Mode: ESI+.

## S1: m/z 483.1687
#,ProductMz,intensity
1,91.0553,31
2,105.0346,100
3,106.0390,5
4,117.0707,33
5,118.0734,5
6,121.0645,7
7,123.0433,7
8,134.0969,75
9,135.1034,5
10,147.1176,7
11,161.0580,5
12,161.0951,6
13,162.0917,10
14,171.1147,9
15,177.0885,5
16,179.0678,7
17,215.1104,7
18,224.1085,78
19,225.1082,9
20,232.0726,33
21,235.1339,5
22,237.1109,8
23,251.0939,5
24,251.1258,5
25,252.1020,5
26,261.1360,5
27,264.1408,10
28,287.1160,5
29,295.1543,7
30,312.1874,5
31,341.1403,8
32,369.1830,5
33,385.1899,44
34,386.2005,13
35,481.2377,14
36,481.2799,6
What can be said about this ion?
Likely formula C25H27N2O6P ([M+H]+, ion C25H28N2O6P+). Class: Carboxylic acids and derivatives. (p = 0.91). Retention 4.5 min.
Structure candidates for C25H27N2O6P [M+H]+, most likely first: O=C(NC(Cc1ccccc1)C(=O)NC(COP(=O)(O)O)Cc1ccccc1)c1ccccc1 (in silico) 0.23 | other 0.77

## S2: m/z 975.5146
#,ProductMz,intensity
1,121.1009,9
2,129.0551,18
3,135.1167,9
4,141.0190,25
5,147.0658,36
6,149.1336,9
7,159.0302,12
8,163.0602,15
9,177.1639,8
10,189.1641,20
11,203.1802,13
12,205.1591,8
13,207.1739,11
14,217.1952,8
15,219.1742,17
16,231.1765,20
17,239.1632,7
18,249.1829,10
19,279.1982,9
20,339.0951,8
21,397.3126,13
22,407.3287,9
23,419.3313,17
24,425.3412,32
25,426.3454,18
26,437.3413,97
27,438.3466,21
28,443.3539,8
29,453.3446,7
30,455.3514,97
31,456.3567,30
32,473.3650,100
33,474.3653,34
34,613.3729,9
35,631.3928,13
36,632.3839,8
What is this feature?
Peaks explained: 473.3650 C30H49O4+, 437.3413 C30H45O2+, 425.3412 C29H45O2+, 147.0658 C6H11O4+. Likely formula C48H78O20 ([M+H]+, ion C48H79O20+). (p = 0.92). Retention 4.3 min.
Structure candidates for C48H78O20 [M+H]+, most likely first: CC1OC(OC2C(OC3C(OC4CCC5(C)C(CCC6(C)C5CC=C5C7CC(C)(CO)C(O)C(O)C7(C)CCC56C)C4(C)CO)OC(C(=O)O)C(O)C3O)OC(CO)C(O)C2O)C(O)C(O)C1O 0.24 | other 0.76

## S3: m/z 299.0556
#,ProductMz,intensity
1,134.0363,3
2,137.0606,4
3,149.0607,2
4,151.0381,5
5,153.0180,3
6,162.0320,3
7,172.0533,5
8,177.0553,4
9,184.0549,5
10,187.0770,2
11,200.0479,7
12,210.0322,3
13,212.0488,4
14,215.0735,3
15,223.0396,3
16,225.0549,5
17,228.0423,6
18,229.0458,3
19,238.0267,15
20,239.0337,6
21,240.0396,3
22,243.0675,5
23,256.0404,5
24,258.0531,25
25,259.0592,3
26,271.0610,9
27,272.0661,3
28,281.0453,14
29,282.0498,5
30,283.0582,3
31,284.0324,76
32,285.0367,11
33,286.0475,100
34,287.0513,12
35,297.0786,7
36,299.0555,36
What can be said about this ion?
Fragments: 281.0453 C16H9O5+, 271.0610 C15H11O5+, 243.0675 C14H11O4+, 225.0549 C14H9O3+. The ion is C16H11O6+. (p = 0.99). Retention 4.5 min.

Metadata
Organism or sample type: Ceratotherium simum simum
MS platform: maXis
Study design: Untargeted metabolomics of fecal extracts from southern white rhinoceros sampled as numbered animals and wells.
Material: feces
Method: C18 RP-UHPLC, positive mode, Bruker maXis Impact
Extract: methanol
Data set: SD Zoo - TheWilds - Maxis
